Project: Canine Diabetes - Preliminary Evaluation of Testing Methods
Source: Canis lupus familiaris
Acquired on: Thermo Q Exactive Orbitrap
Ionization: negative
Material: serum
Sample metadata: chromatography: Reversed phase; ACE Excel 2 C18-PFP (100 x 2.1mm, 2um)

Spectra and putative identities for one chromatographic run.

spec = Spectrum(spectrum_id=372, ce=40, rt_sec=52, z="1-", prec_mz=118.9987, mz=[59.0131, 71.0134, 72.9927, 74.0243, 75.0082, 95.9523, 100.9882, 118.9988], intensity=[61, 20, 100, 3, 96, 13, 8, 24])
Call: Composition C3H3O5-; not identified further.
Fragment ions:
72.9927 C2HO3- (loss of CH2O2)
75.0082 C2H3O3- (loss of CO2)
100.9882 C3HO4- (loss of H2O)
118.9988 precursor

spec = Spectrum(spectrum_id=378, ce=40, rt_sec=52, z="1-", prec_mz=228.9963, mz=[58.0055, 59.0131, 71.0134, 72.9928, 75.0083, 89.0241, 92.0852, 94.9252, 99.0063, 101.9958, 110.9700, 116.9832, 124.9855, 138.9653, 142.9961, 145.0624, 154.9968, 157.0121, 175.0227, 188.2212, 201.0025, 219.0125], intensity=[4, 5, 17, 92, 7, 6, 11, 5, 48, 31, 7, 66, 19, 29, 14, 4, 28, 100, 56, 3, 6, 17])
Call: Ion C6H6NaO8-, likely [M+Na-2H]- of C6H8O8; structure open. Another ion of the same compound would help confirm this.
Fragment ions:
59.0131 C2H3O2-
71.0134 C3H3O2-
72.9928 C2HO3-
75.0083 C2H3O3-
89.0241 C3H5O3-
99.0063 C2H4NaO3-
110.9700 C2NaO4-
116.9832 C3HO5-
124.9855 C3H2NaO4-
138.9653 C3NaO5- (loss of C3H6O3)
142.9961 C3H4NaO5- (loss of C3H2O3)
154.9968 C4H4NaO5- (loss of C2H2O3)
157.0121 C4H6NaO5- (loss of C2O3)
201.0025 C5H6NaO7- (loss of CO)

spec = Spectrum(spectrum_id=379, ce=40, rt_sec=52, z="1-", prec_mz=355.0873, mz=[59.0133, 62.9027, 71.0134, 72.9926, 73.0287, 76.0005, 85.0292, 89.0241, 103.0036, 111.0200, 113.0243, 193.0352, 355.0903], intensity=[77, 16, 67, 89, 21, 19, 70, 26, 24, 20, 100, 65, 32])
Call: Ion C12H19O12-, likely [M-H]- of C12H20O12; structure open.
Fragment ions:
59.0133 C2H3O2-
71.0134 C3H3O2-
72.9926 C2HO3-
73.0287 C3H5O2-
85.0292 C4H5O2-
89.0241 C3H5O3-
103.0036 C3H3O4-
113.0243 C5H5O3-
193.0352 C6H9O7-
355.0903 precursor

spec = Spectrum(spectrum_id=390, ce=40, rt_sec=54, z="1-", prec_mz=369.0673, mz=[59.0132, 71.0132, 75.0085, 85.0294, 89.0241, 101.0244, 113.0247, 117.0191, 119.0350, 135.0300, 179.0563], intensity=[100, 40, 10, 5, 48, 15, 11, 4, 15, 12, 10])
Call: Ion C12H17O13-, likely [M-H]- of C12H18O13; structure open.
Fragment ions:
59.0132 C2H3O2-
71.0132 C3H3O2-
75.0085 C2H3O3-
85.0294 C4H5O2-
89.0241 C3H5O3-
101.0244 C4H5O3-
113.0247 C5H5O3-
117.0191 C4H5O4-
119.0350 C4H7O4-
135.0300 C4H7O5-
179.0563 C6H11O6-

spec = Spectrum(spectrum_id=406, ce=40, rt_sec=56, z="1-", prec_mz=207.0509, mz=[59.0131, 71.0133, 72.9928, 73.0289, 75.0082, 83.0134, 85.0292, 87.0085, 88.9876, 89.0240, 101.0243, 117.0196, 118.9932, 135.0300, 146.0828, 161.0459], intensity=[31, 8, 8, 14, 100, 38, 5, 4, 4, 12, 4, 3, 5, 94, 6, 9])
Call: Composition C7H11O7-; not identified further.
Fragment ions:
59.0131 C2H3O2-
71.0133 C3H3O2-
72.9928 C2HO3-
73.0289 C3H5O2-
75.0082 C2H3O3-
83.0134 C4H3O2-
85.0292 C4H5O2-
87.0085 C3H3O3-
89.0240 C3H5O3-
135.0300 C4H7O5- (loss of C3H4O2)
161.0459 C6H9O5- (loss of CH2O2)

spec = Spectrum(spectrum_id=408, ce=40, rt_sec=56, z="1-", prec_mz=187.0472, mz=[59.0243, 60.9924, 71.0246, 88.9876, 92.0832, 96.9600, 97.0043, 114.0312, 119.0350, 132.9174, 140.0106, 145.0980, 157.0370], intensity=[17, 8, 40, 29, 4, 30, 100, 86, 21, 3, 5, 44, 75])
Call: Ion C5H7N4O4-, likely [M-H]- of C5H8N4O4; structure open.
Possible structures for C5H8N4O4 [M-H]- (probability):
1-(2,5-dioxoimidazolidin-4-yl)-3-(hydroxymethyl)urea, O=C(NCO)NC1NC(=O)NC1=O: 0.35
[3-(hydroxymethyl)-2,5-dioxoimidazolidin-4-yl]urea, NC(=O)NC1C(=O)NC(=O)N1CO: 0.11
other: 0.54
Fragment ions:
60.9924 CHO3-
71.0246 C2H3N2O-
88.9876 C2HO4- (loss of C3H6N4)
97.0043 C3HN2O2- (loss of C2H6N2O2)
114.0312 C3H4N3O2- (loss of C2H3NO2)
140.0106 C4H2N3O3- (loss of CH5NO)
157.0370 C4H5N4O3- (loss of CH2O)

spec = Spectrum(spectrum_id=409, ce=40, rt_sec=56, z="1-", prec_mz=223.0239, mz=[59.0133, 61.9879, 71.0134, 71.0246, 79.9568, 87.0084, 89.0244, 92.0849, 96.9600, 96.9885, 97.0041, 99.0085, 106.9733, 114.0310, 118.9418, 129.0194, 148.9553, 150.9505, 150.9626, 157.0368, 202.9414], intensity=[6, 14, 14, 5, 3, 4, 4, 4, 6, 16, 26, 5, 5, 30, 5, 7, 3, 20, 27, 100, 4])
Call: Composition C5H8ClN4O4-; not identified further. Another ion of the same compound would help confirm this.
Fragment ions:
59.0133 C2H3O2-
71.0134 C3H3O2-
71.0246 C2H3N2O-
87.0084 C3H3O3-
89.0244 C3H5O3-
97.0041 C3HN2O2-
114.0310 C3H4N3O2-
157.0368 C4H5N4O3- (loss of CH3ClO)

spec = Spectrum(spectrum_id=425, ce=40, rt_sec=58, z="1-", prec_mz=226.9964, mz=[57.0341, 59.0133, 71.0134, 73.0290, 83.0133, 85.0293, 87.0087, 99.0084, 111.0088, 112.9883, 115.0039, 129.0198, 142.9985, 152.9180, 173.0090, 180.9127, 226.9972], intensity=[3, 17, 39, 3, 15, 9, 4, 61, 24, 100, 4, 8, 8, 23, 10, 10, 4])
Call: Ion C6H8ClO7-, likely [M+Cl]- of C6H8O7; structure open. Another ion of the same compound would help confirm this.
Fragment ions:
59.0133 C2H3O2-
71.0134 C3H3O2-
83.0133 C4H3O2-
85.0293 C4H5O2-
87.0087 C3H3O3-
99.0084 C4H3O3-
111.0088 C5H3O3-
112.9883 C4HO4-
115.0039 C4H3O4-
129.0198 C5H5O4- (loss of CH3ClO3)
142.9985 C5H3O5- (loss of CH5ClO2)
173.0090 C6H5O6- (loss of H3ClO)
226.9972 precursor

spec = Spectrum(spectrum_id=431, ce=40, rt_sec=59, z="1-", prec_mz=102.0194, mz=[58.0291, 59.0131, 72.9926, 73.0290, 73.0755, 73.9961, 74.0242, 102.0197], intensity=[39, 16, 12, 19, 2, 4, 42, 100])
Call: Ion C3H4NO3-, likely [M-H]- of C3H5NO3; structure open. Class: Carboxylic acids and derivatives.
Possible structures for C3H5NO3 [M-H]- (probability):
N-formylglycine, O=CNCC(=O)O: 0.22
N-formyl-N-hydroxyacetamide, CC(=O)N(O)C=O: 0.04
N-formyl-2-hydroxyacetamide, O=CNC(=O)CO: 0.04
other: 0.70
Fragment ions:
58.0291 C2H4NO- (loss of CO2)
59.0131 C2H3O2- (loss of HNCO)
72.9926 C2HO3- (loss of CH3N)
74.0242 C2H4NO2- (loss of CO)
102.0197 precursor

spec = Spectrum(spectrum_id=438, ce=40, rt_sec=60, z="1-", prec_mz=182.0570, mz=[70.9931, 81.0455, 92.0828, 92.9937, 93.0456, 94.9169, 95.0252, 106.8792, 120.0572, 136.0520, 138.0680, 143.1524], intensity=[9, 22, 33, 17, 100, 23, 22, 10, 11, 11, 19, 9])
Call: Composition C7H8N3O3-; not identified further.
Fragment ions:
81.0455 C4H5N2-
93.0456 C5H5N2- (loss of C2H3NO3)
95.0252 C4H3N2O- (loss of C3H5NO2)
120.0572 C6H6N3- (loss of CH2O3)
136.0520 C6H6N3O- (loss of CH2O2)
138.0680 C6H8N3O- (loss of CO2)

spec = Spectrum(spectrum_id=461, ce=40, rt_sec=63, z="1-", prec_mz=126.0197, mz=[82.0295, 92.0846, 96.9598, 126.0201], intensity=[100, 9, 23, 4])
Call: Ion C5H4NO3-, likely [M-H]- of C5H5NO3; structure open.
Fragment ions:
82.0295 C4H4NO- (loss of CO2)
126.0201 precursor

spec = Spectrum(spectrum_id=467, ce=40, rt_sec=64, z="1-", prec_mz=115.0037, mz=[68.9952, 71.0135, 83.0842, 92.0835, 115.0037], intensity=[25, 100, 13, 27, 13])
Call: Composition C4H3O4-; not identified further.
Fragment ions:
71.0135 C3H3O2- (loss of CO2)
115.0037 precursor

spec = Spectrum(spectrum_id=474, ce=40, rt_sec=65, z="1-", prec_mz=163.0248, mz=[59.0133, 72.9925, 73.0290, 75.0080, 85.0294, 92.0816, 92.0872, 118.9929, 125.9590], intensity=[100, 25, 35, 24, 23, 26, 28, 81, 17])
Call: Composition C5H7O6-; not identified further.
Fragment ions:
59.0133 C2H3O2-
72.9925 C2HO3- (loss of C3H6O3)
73.0290 C3H5O2- (loss of C2H2O4)
75.0080 C2H3O3- (loss of C3H4O3)
85.0294 C4H5O2- (loss of CH2O4)

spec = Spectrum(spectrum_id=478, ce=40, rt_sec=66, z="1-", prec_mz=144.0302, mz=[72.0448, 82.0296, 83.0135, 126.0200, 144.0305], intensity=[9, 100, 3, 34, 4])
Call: Composition C5H6NO4-; not identified further.
Fragment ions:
72.0448 C3H6NO- (loss of C2O3)
82.0296 C4H4NO- (loss of CH2O3)
126.0200 C5H4NO3- (loss of H2O)
144.0305 precursor

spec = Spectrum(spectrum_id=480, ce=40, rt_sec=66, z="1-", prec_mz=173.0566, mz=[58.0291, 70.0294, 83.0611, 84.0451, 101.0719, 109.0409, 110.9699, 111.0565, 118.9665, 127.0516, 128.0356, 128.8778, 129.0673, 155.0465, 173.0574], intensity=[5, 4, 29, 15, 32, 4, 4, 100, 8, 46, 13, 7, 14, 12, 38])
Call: Composition C6H9N2O4-; not identified further. Class: Carboxylic acids and derivatives.
Fragment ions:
58.0291 C2H4NO-
83.0611 C4H7N2- (loss of C2H2O4)
84.0451 C4H6NO- (loss of C2H3NO3)
101.0719 C4H9N2O- (loss of C2O3)
109.0409 C5H5N2O- (loss of CH2O2 + H2O)
111.0565 C5H7N2O- (loss of CH2O3)
127.0516 C5H7N2O2- (loss of CH2O2)
128.0356 C5H6NO3- (loss of CH3NO)
129.0673 C5H9N2O2- (loss of CO2)
155.0465 C6H7N2O3- (loss of H2O)
173.0574 precursor

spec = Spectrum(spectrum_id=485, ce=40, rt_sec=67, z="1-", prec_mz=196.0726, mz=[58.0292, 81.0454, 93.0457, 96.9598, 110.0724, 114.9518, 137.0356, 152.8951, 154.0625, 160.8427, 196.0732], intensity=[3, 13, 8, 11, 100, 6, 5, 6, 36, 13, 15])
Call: Putatively N-Acetylhistidine (C8H11N3O3, [M-H]-): c1nc[nH]c1CC(NC(C)=O)C(=O)O. Class: Organic acids and derivatives / Carboxylic acids and derivatives.
Fragment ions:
58.0292 C2H4NO-
81.0454 C4H5N2- from *Cc1cnc[nH]1
93.0457 C5H5N2-
110.0724 C5H8N3- (loss of C3H2O3)
137.0356 C6H5N2O2- from *C(Cc1cnc[nH]1)C(=O)O
154.0625 C6H8N3O2- (loss of C2H2O)
196.0732 precursor

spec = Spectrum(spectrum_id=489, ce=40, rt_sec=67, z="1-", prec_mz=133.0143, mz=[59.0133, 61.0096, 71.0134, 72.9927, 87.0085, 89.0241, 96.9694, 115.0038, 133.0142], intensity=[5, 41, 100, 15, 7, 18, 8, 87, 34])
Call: Composition C4H5O5-; not identified further.
Fragment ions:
59.0133 C2H3O2- (loss of C2H2O3)
71.0134 C3H3O2- (loss of CH2O3)
72.9927 C2HO3- (loss of C2H4O2)
87.0085 C3H3O3- (loss of CH2O2)
89.0241 C3H5O3- (loss of CO2)
115.0038 C4H3O4- (loss of H2O)
133.0142 precursor

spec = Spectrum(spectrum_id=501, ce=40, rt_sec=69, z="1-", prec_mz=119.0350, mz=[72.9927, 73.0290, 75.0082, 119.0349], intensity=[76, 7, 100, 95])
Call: Composition C4H7O4-; not identified further. Class: Organooxygen compounds.
Fragment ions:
72.9927 C2HO3- (loss of C2H6O)
73.0290 C3H5O2- (loss of CH2O2)
75.0082 C2H3O3- (loss of C2H4O)
119.0349 precursor

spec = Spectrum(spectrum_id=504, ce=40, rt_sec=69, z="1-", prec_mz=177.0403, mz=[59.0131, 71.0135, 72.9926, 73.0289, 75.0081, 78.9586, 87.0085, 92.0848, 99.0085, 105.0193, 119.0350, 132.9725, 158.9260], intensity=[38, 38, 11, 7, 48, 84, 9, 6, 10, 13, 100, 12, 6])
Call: Composition C6H9O6-; not identified further.
Fragment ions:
59.0131 C2H3O2-
71.0135 C3H3O2-
72.9926 C2HO3-
73.0289 C3H5O2-
75.0081 C2H3O3-
87.0085 C3H3O3- (loss of C3H6O3)
99.0085 C4H3O3- (loss of C2H6O3)
105.0193 C3H5O4- (loss of C3H4O2)
119.0350 C4H7O4- (loss of C2H2O2)

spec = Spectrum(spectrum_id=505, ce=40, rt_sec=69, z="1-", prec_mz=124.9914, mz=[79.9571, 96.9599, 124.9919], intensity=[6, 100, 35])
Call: Ethyl sulfate, CCOS(=O)(=O)O; C2H6O4S, [M-H]-. No standard was run. Class: Organic sulfuric acids and derivatives.
Possible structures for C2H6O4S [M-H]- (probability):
Ethyl sulfate, CCOS(=O)(=O)O: 0.96
other: 0.04
Fragment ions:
96.9599 HO4S- hydrogen sulfate
124.9919 precursor
